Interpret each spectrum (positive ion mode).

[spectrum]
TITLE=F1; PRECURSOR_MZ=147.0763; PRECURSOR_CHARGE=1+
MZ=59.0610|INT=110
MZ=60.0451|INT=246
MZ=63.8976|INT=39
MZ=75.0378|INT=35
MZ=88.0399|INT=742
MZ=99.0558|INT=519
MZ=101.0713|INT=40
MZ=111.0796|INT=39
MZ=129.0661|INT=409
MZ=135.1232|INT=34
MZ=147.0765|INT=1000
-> C5H11N2O3+; most likely C5H10N2O3 as [M+H]+. No structure assigned. Observed at 2.9 min.
Peaks: 59.0610 C2H7N2+ (loss of C3H4O3); 60.0451 C2H6NO+ (loss of C3H5NO2); 88.0399 C3H6NO2+ (loss of C2H5NO); 99.0558 C4H7N2O+ (loss of CH4O2); 101.0713 C4H9N2O+ (loss of CH2O2); 129.0661 C5H9N2O2+ (loss of H2O); 147.0765 C5H11N2O3+ precursor

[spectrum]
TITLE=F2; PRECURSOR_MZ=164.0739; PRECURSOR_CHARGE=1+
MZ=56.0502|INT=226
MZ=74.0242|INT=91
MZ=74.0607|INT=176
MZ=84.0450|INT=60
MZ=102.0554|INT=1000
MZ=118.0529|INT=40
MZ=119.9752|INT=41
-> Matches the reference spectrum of S-methylmethionine. Formula C6H14NO2S, ion [M]+, structure C[S+](C)CCC(N)C(=O)O. Observed at 2.9 min.
Peaks: 56.0502 C3H6N+ (loss of C3H8O2S); 74.0242 C2H4NO2+ (loss of C4H10S); 74.0607 C3H8NO+ (loss of C3H6OS); 84.0450 C4H6NO+ (loss of C2H8OS); 102.0554 C4H8NO2+ from *CCC(N)C(=O)O

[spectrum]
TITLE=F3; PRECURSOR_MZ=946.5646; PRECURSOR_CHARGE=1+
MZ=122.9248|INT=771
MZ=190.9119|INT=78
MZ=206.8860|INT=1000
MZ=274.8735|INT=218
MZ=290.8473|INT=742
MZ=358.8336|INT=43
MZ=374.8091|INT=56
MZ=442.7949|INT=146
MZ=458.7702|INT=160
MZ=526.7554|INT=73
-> Unknown. Observed at 2.9 min.

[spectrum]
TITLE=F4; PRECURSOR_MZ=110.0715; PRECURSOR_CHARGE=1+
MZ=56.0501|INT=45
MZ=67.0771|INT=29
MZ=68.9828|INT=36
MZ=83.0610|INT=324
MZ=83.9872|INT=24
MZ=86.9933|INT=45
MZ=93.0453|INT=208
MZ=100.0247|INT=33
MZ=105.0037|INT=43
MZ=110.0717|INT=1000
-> Ion formula C5H8N3+; adduct and structure open. Possibly formed in the source. Observed at 2.9 min.
Peaks: 56.0501 C3H6N+ (loss of C2H2N2); 83.0610 C4H7N2+ (loss of HCN); 93.0453 C5H5N2+ (loss of NH3); 110.0717 C5H8N3+ precursor

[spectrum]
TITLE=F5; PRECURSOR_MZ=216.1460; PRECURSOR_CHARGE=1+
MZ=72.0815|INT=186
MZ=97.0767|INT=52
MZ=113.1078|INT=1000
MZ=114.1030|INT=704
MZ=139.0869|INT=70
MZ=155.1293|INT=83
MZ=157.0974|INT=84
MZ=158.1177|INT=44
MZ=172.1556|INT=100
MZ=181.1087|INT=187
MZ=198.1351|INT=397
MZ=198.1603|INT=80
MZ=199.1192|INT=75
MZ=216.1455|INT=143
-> C8H18N5O2+; most likely C8H17N5O2 as [M+H]+. No structure assigned. Observed at 2.9 min.
Peaks: 72.0815 C4H10N+ (loss of C4H8N4O2); 97.0767 C5H9N2+ (loss of C3H9N3O2); 113.1078 C6H13N2+ (loss of C2H5N3O2); 114.1030 C5H12N3+ (loss of C3H6N2O2); 139.0869 C7H11N2O+ (loss of CH7N3O); 155.1293 C7H15N4+ (loss of CH3NO2); 157.0974 C7H13N2O2+ (loss of CH5N3); 172.1556 C7H18N5+ (loss of CO2); 181.1087 C8H13N4O+ (loss of H2O + NH3); 198.1351 C8H16N5O+ (loss of H2O); 199.1192 C8H15N4O2+ (loss of NH3); 216.1455 C8H18N5O2+ precursor

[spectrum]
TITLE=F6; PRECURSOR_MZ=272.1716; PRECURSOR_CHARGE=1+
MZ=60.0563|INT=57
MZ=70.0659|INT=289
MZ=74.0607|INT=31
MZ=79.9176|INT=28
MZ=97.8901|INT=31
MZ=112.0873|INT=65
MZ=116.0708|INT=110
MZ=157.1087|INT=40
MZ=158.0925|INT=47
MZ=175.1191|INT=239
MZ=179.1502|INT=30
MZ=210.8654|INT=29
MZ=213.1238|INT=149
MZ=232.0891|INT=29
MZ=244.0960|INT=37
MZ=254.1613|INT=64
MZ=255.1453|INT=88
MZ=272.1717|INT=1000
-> C11H22N5O3+; most likely C11H21N5O3 as [M+H]+. No structure assigned. Observed at 3.0 min.
Structure candidates for C11H21N5O3 [M+H]+, most likely first: NC(N)=NCCCC(N)C(=O)N1CCCC1C(=O)O, p=40%; Prolylarginine, N=C(N)NCCCC(NC(=O)C1CCCN1)C(=O)O, p=7%; other, p=53%
Peaks: 70.0659 C4H8N+; 74.0607 C3H8NO+ (loss of C8H14N4O2); 112.0873 C5H10N3+ (loss of C6H12N2O3); 116.0708 C5H10NO2+ (loss of C6H12N4O); 157.1087 C6H13N4O+ (loss of C5H9NO2); 158.0925 C6H12N3O2+ (loss of C5H10N2O); 175.1191 C6H15N4O2+ (loss of C5H7NO); 179.1502 C6H19N4O2+ (loss of C5H3NO); 213.1238 C10H17N2O3+ (loss of CH5N3); 254.1613 C11H20N5O2+ (loss of H2O); 255.1453 C11H19N4O3+ (loss of NH3); 272.1717 C11H22N5O3+ precursor

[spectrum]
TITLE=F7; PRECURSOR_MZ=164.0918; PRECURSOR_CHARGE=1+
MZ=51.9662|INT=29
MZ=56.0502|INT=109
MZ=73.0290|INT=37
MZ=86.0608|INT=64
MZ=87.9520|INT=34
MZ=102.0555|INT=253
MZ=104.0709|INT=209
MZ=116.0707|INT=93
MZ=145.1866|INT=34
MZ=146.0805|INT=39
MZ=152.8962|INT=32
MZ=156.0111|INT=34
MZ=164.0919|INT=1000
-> C6H14NO4+; most likely C6H13NO4 as [M+H]+. No structure assigned. Likely class: Carboxylic acids and derivatives. Observed at 3.0 min.
Structure candidates for C6H13NO4 [M+H]+, most likely first: 3-(2,3-dihydroxypropylamino)propanoic acid, O=C(O)CCNCC(O)CO, p=10%; other, p=90%
Peaks: 56.0502 C3H6N+ (loss of C3H8O4); 73.0290 C3H5O2+ (loss of C3H9NO2); 86.0608 C4H8NO+ (loss of C2H6O3); 102.0555 C4H8NO2+ (loss of C2H6O2); 104.0709 C4H10NO2+ (loss of C2H4O2); 116.0707 C5H10NO2+ (loss of CH4O2); 164.0919 C6H14NO4+ precursor

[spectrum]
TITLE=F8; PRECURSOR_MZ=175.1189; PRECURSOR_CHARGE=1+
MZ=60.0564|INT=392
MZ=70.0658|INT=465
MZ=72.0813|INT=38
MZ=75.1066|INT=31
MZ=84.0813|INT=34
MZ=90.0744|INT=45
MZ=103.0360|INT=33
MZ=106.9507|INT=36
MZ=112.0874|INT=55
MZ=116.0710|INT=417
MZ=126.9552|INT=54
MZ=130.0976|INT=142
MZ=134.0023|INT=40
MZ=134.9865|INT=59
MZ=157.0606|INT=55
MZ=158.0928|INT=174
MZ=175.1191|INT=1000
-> Arginine, C6H14N4O2, [M+H]+, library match (level 2). SMILES N=C(N)NCCCC(N)C(=O)O Co-elutes with F6, which gives this ion as a fragment: possibly formed in the source. Observed at 3.0 min.
Peaks: 70.0658 C4H8N+ (loss of C2H7N3O2); 72.0813 C4H10N+ (loss of C2H5N3O2); 112.0874 C5H10N3+ (loss of CH5NO2); 116.0710 C5H10NO2+ from *CCCC(N)C(=O)O; 130.0976 C5H12N3O+ (loss of CH3NO); 158.0928 C6H12N3O2+ (loss of NH3); 175.1191 C6H15N4O2+ precursor

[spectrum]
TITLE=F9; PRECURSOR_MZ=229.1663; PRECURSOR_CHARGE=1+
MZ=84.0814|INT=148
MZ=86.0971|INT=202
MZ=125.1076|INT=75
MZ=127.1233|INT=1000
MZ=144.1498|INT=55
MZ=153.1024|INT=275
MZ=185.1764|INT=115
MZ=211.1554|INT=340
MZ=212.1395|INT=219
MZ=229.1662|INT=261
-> C10H21N4O2+; most likely C10H20N4O2 as [M+H]+. No structure assigned. Observed at 3.0 min.
Structure candidates for C10H20N4O2 [M+H]+, most likely first: CC(N)=NCCCCC(N=C(C)N)C(=O)O (in silico), p=15%; other, p=85%
Peaks: 84.0814 C5H10N+ (loss of C5H11N3O2); 86.0971 C5H12N+ (loss of C5H9N3O2); 125.1076 C7H13N2+ (loss of C3H8N2O2); 127.1233 C7H15N2+ (loss of C3H6N2O2); 144.1498 C7H18N3+ (loss of C3H3NO2); 153.1024 C8H13N2O+ (loss of C2H8N2O); 185.1764 C9H21N4+ (loss of CO2); 211.1554 C10H19N4O+ (loss of H2O); 212.1395 C10H18N3O2+ (loss of NH3); 229.1662 C10H21N4O2+ precursor

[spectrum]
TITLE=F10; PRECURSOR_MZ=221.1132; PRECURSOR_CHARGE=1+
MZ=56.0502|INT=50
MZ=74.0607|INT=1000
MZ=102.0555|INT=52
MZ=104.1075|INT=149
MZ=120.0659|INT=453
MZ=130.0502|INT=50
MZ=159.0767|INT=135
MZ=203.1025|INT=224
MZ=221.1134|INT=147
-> C8H17N2O5+; most likely C8H16N2O5 as [M+H]+. No structure assigned. Observed at 3.0 min.
Structure candidates for C8H16N2O5 [M+H]+, most likely first: threonyl-threonine, CC(O)C(N)C(=O)NC(C(=O)O)C(C)O, p=60%; CC(O)C(N)C(=O)OC(C)C(N)C(=O)O, p=3%; other, p=37%
Peaks: 56.0502 C3H6N+ (loss of C5H11NO5); 74.0607 C3H8NO+ (loss of C5H9NO4); 102.0555 C4H8NO2+ (loss of C4H9NO3); 104.1075 C5H14NO+ (loss of C3H3NO4); 120.0659 C4H10NO3+ (loss of C4H7NO2); 130.0502 C5H8NO3+ (loss of C3H9NO2); 159.0767 C6H11N2O3+ (loss of C2H6O2); 203.1025 C8H15N2O4+ (loss of H2O); 221.1134 C8H17N2O5+ precursor

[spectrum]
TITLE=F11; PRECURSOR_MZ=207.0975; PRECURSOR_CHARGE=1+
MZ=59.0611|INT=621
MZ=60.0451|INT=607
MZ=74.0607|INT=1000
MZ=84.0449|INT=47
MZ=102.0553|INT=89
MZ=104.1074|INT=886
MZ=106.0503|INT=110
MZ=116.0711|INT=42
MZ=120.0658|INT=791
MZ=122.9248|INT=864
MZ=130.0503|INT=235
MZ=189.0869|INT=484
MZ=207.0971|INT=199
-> C7H15N2O5+; most likely C7H14N2O5 as [M+H]+. No structure assigned. Observed at 3.1 min.
Structure candidates for C7H14N2O5 [M+H]+, most likely first: Serinylthreonine, CC(O)C(NC(=O)C(N)CO)C(=O)O, p=30%; other, p=70%
Peaks: 59.0611 C2H7N2+ (loss of C5H8O5); 60.0451 C2H6NO+ (loss of C5H9NO4); 74.0607 C3H8NO+ (loss of C4H7NO4); 84.0449 C4H6NO+ (loss of C3H9NO4); 102.0553 C4H8NO2+ (loss of C3H7NO3); 104.1074 C5H14NO+ (loss of C2HNO4); 106.0503 C3H8NO3+ (loss of C4H7NO2); 116.0711 C5H10NO2+ (loss of C2H5NO3); 120.0658 C4H10NO3+ (loss of C3H5NO2); 130.0503 C5H8NO3+ (loss of C2H7NO2); 189.0869 C7H13N2O4+ (loss of H2O); 207.0971 C7H15N2O5+ precursor

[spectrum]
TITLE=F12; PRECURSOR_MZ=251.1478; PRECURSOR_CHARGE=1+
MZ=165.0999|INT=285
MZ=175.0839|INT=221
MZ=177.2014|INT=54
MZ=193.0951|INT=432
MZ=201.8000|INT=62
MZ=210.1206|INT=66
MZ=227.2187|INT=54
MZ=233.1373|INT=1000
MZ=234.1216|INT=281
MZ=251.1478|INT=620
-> C10H20N4NaO2+; most likely C10H20N4O2 as [M+Na]+. No structure assigned. Observed at 3.1 min.
Peaks: 165.0999 C7H14N2NaO+ (loss of C3H6N2O); 175.0839 C8H12N2NaO+ (loss of C2H8N2O); 193.0951 C8H14N2NaO2+ (loss of C2H6N2); 233.1373 C10H18N4NaO+ (loss of H2O); 234.1216 C10H17N3NaO2+ (loss of NH3); 251.1478 C10H20N4NaO2+ precursor

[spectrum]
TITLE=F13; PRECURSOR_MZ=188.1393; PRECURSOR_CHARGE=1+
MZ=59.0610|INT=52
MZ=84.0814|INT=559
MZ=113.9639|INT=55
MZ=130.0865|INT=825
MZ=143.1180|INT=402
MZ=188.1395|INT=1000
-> Level 2: NIL | C8H17N3O2 | [M+H]+ | C(=O)(O)C(N)CCCCN=C(C)N. Observed at 3.1 min.
Peaks: 59.0610 C2H7N2+ (loss of C6H11NO2); 84.0814 C5H10N+ (loss of C3H8N2O2); 130.0865 C6H12NO2+ from *CCCCC(N)C(=O)O; 143.1180 C7H15N2O+ (loss of CH3NO); 188.1395 C8H18N3O2+ precursor

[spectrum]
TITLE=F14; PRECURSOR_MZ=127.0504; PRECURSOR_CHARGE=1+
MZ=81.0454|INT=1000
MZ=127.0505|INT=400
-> C5H7N2O2+; most likely C5H6N2O2 as [M+H]+. No structure assigned. Observed at 3.1 min.
Structure candidates for C5H6N2O2 [M+H]+, most likely first: 4-imidazoleacetic acid, O=C(O)Cc1cnc[nH]1, p=41%; 1-Imidazoleacetic acid, O=C(O)Cn1ccnc1, p=21%; other, p=38%
Peaks: 81.0454 C4H5N2+ (loss of CH2O2); 127.0505 C5H7N2O2+ precursor

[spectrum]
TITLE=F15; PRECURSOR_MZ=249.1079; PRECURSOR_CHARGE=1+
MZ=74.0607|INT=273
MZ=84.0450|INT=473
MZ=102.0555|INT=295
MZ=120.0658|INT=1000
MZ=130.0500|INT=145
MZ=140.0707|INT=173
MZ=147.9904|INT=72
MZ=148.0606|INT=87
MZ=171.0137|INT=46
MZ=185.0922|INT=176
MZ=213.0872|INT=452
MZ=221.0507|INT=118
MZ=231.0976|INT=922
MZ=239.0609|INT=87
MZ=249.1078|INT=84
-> [M+H]+, C9H16N2O6, CC(O)C(NC(=O)C(N)CCC(=O)O)C(=O)O, Glu-Thr [level 2]. Observed at 3.1 min.
Peaks: 74.0607 C3H8NO+ (loss of C6H9NO5); 84.0450 C4H6NO+ (loss of C5H11NO5); 102.0555 C4H8NO2+ from *C(N)CCC(=O)O; 120.0658 C4H10NO3+ from *NC(C(=O)O)C(C)O; 130.0500 C5H8NO3+ from *C(=O)C(N)CCC(=O)O; 140.0707 C7H10NO2+ (loss of C2H7NO4); 185.0922 C8H13N2O3+ (loss of CH2O2 + H2O); 213.0872 C9H13N2O4+ (loss of 2 H2O); 231.0976 C9H15N2O5+ (loss of H2O); 249.1078 C9H17N2O6+ precursor

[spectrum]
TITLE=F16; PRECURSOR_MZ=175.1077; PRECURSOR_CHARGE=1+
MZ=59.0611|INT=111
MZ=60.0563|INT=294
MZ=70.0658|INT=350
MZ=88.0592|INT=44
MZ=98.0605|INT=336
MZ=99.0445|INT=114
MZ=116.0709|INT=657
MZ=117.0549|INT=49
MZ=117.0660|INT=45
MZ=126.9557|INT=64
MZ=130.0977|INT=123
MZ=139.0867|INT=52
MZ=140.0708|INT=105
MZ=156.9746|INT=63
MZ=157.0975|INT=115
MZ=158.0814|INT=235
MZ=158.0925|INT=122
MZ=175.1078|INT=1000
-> C7H15N2O3+; most likely C7H14N2O3 as [M+H]+. No structure assigned. Observed at 3.1 min.
Peaks: 59.0611 C2H7N2+ (loss of C5H8O3); 70.0658 C4H8N+ (loss of C3H7NO3); 98.0605 C5H8NO+ (loss of C2H7NO2); 99.0445 C5H7O2+ (loss of C2H8N2O); 116.0709 C5H10NO2+ (loss of C2H5NO); 117.0549 C5H9O3+ (loss of C2H6N2); 117.0660 C4H9N2O2+ (loss of C3H6O); 139.0867 C7H11N2O+ (loss of 2 H2O); 140.0708 C7H10NO2+ (loss of H2O + NH3); 157.0975 C7H13N2O2+ (loss of H2O); 158.0814 C7H12NO3+ (loss of NH3); 175.1078 C7H15N2O3+ precursor

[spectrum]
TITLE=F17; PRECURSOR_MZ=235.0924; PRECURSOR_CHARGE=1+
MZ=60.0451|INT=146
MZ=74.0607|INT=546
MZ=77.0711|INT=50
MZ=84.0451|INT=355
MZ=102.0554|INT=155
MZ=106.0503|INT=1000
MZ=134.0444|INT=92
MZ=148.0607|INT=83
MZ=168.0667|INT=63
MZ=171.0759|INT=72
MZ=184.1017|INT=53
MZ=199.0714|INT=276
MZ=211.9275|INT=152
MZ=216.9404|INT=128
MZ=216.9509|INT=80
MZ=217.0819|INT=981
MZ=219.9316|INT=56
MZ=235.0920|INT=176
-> C8H15N2O6+; most likely C8H14N2O6 as [M+H]+. No structure assigned. Likely class: Carboxylic acids and derivatives. Observed at 3.1 min.
Structure candidates for C8H14N2O6 [M+H]+, most likely first: H-glu-ser-oh, NC(CCC(=O)O)C(=O)NC(CO)C(=O)O, p=28%; NC(CCC(=O)NC(CO)C(=O)O)C(=O)O, p=6%; other, p=66%
Peaks: 60.0451 C2H6NO+ (loss of C6H9NO5); 74.0607 C3H8NO+ (loss of C5H7NO5); 77.0711 C2H9N2O+ (loss of C6H6O5); 84.0451 C4H6NO+ (loss of C4H9NO5); 102.0554 C4H8NO2+ (loss of C4H7NO4); 106.0503 C3H8NO3+ (loss of C5H7NO3); 134.0444 C4H8NO4+ (loss of C4H7NO2); 148.0607 C5H10NO4+ (loss of C3H5NO2); 171.0759 C7H11N2O3+ (loss of CH2O2 + H2O); 199.0714 C8H11N2O4+ (loss of 2 H2O); 217.0819 C8H13N2O5+ (loss of H2O); 235.0920 C8H15N2O6+ precursor

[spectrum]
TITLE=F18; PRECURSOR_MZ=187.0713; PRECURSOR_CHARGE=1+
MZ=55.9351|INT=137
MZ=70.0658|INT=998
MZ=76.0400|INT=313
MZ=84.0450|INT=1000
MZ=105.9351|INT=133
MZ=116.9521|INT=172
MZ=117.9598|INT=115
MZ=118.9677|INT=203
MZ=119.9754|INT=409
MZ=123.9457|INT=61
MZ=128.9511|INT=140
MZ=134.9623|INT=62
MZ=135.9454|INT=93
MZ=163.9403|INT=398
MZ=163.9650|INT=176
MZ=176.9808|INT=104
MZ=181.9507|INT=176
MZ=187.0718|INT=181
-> Ion formula C7H11N2O4+; adduct and structure open. Observed at 3.1 min.
Structure candidates, most likely first: NC(CCC(=O)O)C(=O)NCC(=O)O as [M+H-H2O]+, p=7%; Pyroglutamylglycine, O=C(O)CNC(=O)C1CCC(O)=N1 as [M+H]+, p=4%; other, p=89%
Peaks: 70.0658 C4H8N+ (loss of C3H3NO4); 76.0400 C2H6NO2+ (loss of C5H5NO2); 84.0450 C4H6NO+ (loss of C3H5NO3); 187.0718 C7H11N2O4+ precursor

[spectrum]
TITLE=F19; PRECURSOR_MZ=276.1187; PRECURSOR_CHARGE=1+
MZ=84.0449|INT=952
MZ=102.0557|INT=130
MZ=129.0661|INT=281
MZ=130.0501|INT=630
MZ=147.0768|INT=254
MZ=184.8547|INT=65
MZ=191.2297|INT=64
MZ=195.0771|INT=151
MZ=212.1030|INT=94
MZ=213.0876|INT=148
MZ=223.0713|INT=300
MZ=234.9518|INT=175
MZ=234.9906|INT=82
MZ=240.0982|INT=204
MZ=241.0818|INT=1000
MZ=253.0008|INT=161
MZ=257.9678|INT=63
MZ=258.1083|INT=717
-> Ion formula C10H18N3O6+; adduct and structure open. Likely class: Carboxylic acids and derivatives. Observed at 3.1 min.
Peaks: 84.0449 C4H6NO+ (loss of C6H12N2O5); 102.0557 C4H8NO2+ (loss of C6H10N2O4); 129.0661 C5H9N2O2+ (loss of C5H9NO4); 130.0501 C5H8NO3+ (loss of C5H10N2O3); 147.0768 C5H11N2O3+ (loss of C5H7NO3); 195.0771 C9H11N2O3+ (loss of CH7NO3); 212.1030 C9H14N3O3+ (loss of CH2O2 + H2O); 213.0876 C9H13N2O4+ (loss of CH5NO2); 223.0713 C10H11N2O4+ (loss of 2 H2O + NH3); 240.0982 C10H14N3O4+ (loss of 2 H2O); 241.0818 C10H13N2O5+ (loss of H2O + NH3); 258.1083 C10H16N3O5+ (loss of H2O)

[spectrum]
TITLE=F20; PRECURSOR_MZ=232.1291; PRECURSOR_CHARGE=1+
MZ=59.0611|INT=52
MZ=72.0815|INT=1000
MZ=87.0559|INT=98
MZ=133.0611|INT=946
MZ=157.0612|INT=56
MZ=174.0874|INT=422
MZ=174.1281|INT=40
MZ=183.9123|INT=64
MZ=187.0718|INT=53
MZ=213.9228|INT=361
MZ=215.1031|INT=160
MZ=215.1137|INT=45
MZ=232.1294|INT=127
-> C9H18N3O4+; most likely C9H17N3O4 as [M+H]+. No structure assigned. Likely class: Carboxylic acids and derivatives. Observed at 3.2 min.
Structure candidates for C9H17N3O4 [M+H]+, most likely first: H-Val-Asn-OH, CC(C)C(N)C(=O)NC(CC(N)=O)C(=O)O, p=48%; other, p=52%
Peaks: 59.0611 C2H7N2+ (loss of C7H11NO4); 72.0815 C4H10N+ (loss of C5H8N2O4); 87.0559 C3H7N2O+ (loss of C6H11NO3); 133.0611 C4H9N2O3+ (loss of C5H9NO); 157.0612 C6H9N2O3+ (loss of C3H9NO); 174.0874 C6H12N3O3+ (loss of C3H6O); 187.0718 C7H11N2O4+ (loss of C2H7N); 215.1031 C9H15N2O4+ (loss of NH3); 232.1294 C9H18N3O4+ precursor

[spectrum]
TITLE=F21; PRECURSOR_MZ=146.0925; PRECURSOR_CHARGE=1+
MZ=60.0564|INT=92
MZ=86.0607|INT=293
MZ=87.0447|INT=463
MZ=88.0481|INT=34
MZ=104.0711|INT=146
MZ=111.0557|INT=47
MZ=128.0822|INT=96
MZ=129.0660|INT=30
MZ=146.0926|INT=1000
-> Level 2: 4-guanidinobutanoic acid | C5H11N3O2 | [M+H]+ | N=C(N)NCCCC(=O)O. Observed at 3.2 min.
Peaks: 86.0607 C4H8NO+ (loss of CH4N2O); 87.0447 C4H7O2+ from *CCCC(=O)O; 104.0711 C4H10NO2+ (loss of CH2N2); 111.0557 C5H7N2O+ (loss of H2O + NH3); 128.0822 C5H10N3O+ (loss of H2O); 129.0660 C5H9N2O2+ (loss of NH3); 146.0926 C5H12N3O2+ precursor

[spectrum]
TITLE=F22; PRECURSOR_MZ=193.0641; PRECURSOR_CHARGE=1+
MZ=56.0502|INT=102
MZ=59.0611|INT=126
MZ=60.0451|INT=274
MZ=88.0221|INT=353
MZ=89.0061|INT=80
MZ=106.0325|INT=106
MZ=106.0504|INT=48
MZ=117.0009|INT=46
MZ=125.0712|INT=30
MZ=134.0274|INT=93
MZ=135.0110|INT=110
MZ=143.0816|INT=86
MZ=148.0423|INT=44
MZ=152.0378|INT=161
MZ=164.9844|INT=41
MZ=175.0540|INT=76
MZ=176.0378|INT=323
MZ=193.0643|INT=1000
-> Ion formula C6H13N2O3S+; adduct and structure open. Likely class: Carboxylic acids and derivatives. Observed at 3.2 min.
Peaks: 56.0502 C3H6N+ (loss of C3H7NO3S); 59.0611 C2H7N2+ (loss of C4H6O3S); 60.0451 C2H6NO+ (loss of C4H7NO2S); 88.0221 C3H6NS+ (loss of C3H7NO3); 89.0061 C3H5OS+ (loss of C3H8N2O2); 106.0325 C3H8NOS+ (loss of C3H5NO2); 106.0504 C3H8NO3+ (loss of C3H5NS); 117.0009 C4H5O2S+ (loss of C2H8N2O); 125.0712 C6H9N2O+ (loss of H4O2S); 134.0274 C4H8NO2S+ (loss of C2H5NO); 135.0110 C4H7O3S+ (loss of C2H6N2); 143.0816 C6H11N2O2+ (loss of H2OS); 148.0423 C5H10NO2S+ (loss of CH3NO); 152.0378 C4H10NO3S+ (loss of C2H3N); 175.0540 C6H11N2O2S+ (loss of H2O); 176.0378 C6H10NO3S+ (loss of NH3); 193.0643 C6H13N2O3S+ precursor

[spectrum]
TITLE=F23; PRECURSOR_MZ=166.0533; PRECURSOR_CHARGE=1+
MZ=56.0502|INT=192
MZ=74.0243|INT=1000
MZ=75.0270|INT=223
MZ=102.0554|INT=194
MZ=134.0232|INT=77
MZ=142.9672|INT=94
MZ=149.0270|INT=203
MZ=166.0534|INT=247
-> Methionine sulfoxide, C5H11NO3S, [M+H]+, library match (level 2). SMILES C(CS(C)=O)C(N)C(=O)O. Observed at 3.2 min.
Peaks: 56.0502 C3H6N+ (loss of C2H6O3S); 74.0243 C2H4NO2+ (loss of C3H8OS); 102.0554 C4H8NO2+ from *CCC(N)C(=O)O; 149.0270 C5H9O3S+ (loss of NH3); 166.0534 C5H12NO3S+ precursor

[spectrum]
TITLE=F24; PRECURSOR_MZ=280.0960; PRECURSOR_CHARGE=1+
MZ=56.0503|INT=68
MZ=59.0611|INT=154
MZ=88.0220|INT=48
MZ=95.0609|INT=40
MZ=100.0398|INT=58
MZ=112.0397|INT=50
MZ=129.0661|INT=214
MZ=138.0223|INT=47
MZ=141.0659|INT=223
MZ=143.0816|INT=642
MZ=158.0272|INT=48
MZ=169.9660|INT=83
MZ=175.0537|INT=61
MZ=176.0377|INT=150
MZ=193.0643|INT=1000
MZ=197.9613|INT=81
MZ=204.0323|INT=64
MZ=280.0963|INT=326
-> C9H18N3O5S+; most likely C9H17N3O5S as [M+H]+. No structure assigned. Likely class: Carboxylic acids and derivatives. Observed at 3.2 min.
Peaks: 56.0503 C3H6N+; 59.0611 C2H7N2+; 88.0220 C3H6NS+ (loss of C6H12N2O5); 95.0609 C5H7N2+ (loss of C4H11NO5S); 100.0398 C4H6NO2+ (loss of C5H12N2O3S); 112.0397 C5H6NO2+ (loss of C4H12N2O3S); 129.0661 C5H9N2O2+ (loss of C4H9NO3S); 138.0223 C3H8NO3S+ (loss of C6H10N2O2); 141.0659 C6H9N2O2+ (loss of C3H9NO3S); 143.0816 C6H11N2O2+ (loss of C3H7NO3S); 158.0272 C6H8NO2S+ (loss of C3H10N2O3); 175.0537 C6H11N2O2S+ (loss of C3H7NO3); 176.0377 C6H10NO3S+ (loss of C3H8N2O2); 193.0643 C6H13N2O3S+ (loss of C3H5NO2); 204.0323 C7H10NO4S+ (loss of C2H8N2O); 280.0963 C9H18N3O5S+ precursor

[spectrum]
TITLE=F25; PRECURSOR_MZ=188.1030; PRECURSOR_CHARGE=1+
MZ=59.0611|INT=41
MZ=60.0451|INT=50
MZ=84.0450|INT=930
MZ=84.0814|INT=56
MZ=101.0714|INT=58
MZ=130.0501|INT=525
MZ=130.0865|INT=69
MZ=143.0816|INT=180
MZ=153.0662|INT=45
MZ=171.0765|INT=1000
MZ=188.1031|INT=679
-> Ion formula C7H14N3O3+; adduct and structure open. Likely class: Carboxylic acids and derivatives. Observed at 3.2 min.
Peaks: 59.0611 C2H7N2+ (loss of C5H7NO3); 60.0451 C2H6NO+ (loss of C5H8N2O2); 84.0450 C4H6NO+ (loss of C3H8N2O2); 84.0814 C5H10N+ (loss of C2H4N2O3); 101.0714 C4H9N2O+ (loss of C3H5NO2); 130.0501 C5H8NO3+ (loss of C2H6N2); 130.0865 C6H12NO2+ (loss of CH2N2O); 143.0816 C6H11N2O2+ (loss of CH3NO); 153.0662 C7H9N2O2+ (loss of H2O + NH3); 171.0765 C7H11N2O3+ (loss of NH3); 188.1031 C7H14N3O3+ precursor

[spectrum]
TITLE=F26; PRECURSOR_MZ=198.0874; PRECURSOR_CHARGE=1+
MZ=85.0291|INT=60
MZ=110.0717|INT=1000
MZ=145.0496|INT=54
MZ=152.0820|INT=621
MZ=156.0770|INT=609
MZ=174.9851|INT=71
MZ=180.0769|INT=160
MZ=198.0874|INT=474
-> C8H11N3O3, seen as [M+H]+. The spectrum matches N-Acetylhistidine, c1(CC(NC(C)=O)C(=O)O)c[nH]cn1 (MSI level 2). Observed at 3.2 min.
Peaks: 110.0717 C5H8N3+ histidine immonium; 152.0820 C7H10N3O+ (loss of CH2O2); 156.0770 C6H10N3O2+ (loss of C2H2O); 180.0769 C8H10N3O2+ (loss of H2O); 198.0874 C8H12N3O3+ precursor

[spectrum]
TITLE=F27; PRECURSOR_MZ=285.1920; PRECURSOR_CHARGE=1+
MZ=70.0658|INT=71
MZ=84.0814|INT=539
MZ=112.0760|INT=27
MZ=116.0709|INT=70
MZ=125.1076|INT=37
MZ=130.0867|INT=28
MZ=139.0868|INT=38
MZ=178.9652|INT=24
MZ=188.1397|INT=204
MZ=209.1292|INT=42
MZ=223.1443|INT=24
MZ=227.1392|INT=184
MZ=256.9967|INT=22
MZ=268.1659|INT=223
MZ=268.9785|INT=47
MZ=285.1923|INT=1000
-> C13H25N4O3+; most likely C13H24N4O3 as [M+H]+. No structure assigned. Observed at 3.2 min.
Structure candidates for C13H24N4O3 [M+H]+, most likely first: CC(=N)NCCCCC(N)C(=O)N1CCCC1C(=O)O (in silico), p=16%; other, p=84%
Peaks: 70.0658 C4H8N+; 84.0814 C5H10N+; 112.0760 C6H10NO+ (loss of C7H15N3O2); 116.0709 C5H10NO2+ (loss of C8H15N3O); 125.1076 C7H13N2+ (loss of C6H12N2O3); 130.0867 C6H12NO2+ (loss of C7H13N3O); 139.0868 C7H11N2O+ (loss of C6H14N2O2); 188.1397 C8H18N3O2+ (loss of C5H7NO); 209.1292 C11H17N2O2+ (loss of C2H8N2O); 223.1443 C12H19N2O2+ (loss of CH6N2O); 227.1392 C11H19N2O3+ (loss of C2H6N2); 268.1659 C13H22N3O3+ (loss of NH3); 285.1923 C13H25N4O3+ precursor

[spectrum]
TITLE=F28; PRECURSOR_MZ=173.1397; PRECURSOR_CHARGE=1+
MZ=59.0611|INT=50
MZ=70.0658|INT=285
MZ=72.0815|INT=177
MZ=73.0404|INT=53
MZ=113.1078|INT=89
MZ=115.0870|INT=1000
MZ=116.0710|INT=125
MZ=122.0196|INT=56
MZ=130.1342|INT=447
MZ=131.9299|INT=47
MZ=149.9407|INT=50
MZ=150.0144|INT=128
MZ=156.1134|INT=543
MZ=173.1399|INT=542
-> C7H17N4O+; most likely C7H16N4O as [M+H]+. No structure assigned. Observed at 3.3 min.
Peaks: 59.0611 C2H7N2+ (loss of C5H10N2O); 70.0658 C4H8N+ (loss of C3H9N3O); 72.0815 C4H10N+ (loss of C3H7N3O); 73.0404 C2H5N2O+ (loss of C5H12N2); 113.1078 C6H13N2+ (loss of CH4N2O); 115.0870 C5H11N2O+ (loss of C2H6N2); 130.1342 C6H16N3+ (loss of HNCO); 156.1134 C7H14N3O+ (loss of NH3); 173.1399 C7H17N4O+ precursor

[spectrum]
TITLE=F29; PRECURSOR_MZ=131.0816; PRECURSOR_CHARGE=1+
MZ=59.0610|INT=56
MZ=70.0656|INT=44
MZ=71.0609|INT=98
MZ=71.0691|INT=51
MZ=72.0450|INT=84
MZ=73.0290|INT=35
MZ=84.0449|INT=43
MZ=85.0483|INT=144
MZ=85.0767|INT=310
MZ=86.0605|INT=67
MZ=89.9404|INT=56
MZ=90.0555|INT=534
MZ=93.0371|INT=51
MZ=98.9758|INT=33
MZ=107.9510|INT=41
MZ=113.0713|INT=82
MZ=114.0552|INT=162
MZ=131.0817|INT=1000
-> Ion formula C5H11N2O2+; adduct and structure open. Likely class: Carboxylic acids and derivatives. Observed at 3.3 min.
Peaks: 59.0610 C2H7N2+ (loss of C3H4O2); 70.0656 C4H8N+ (loss of CH3NO2); 71.0609 C3H7N2+ (loss of C2H4O2); 72.0450 C3H6NO+ (loss of C2H5NO); 73.0290 C3H5O2+ (loss of C2H6N2); 84.0449 C4H6NO+ (loss of CH5NO); 85.0767 C4H9N2+ (loss of CH2O2); 86.0605 C4H8NO+ (loss of CH3NO); 90.0555 C3H8NO2+ (loss of C2H3N); 113.0713 C5H9N2O+ (loss of H2O); 114.0552 C5H8NO2+ (loss of NH3); 131.0817 C5H11N2O2+ precursor

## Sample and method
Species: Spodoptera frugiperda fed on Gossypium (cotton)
Acquired on: Q Exactive
Preparation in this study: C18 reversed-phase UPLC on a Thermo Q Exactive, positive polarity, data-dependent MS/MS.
Material: larval midgut content
Method: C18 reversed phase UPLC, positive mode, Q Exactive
Dataset: Massive Cotton pos gutcontent faeces
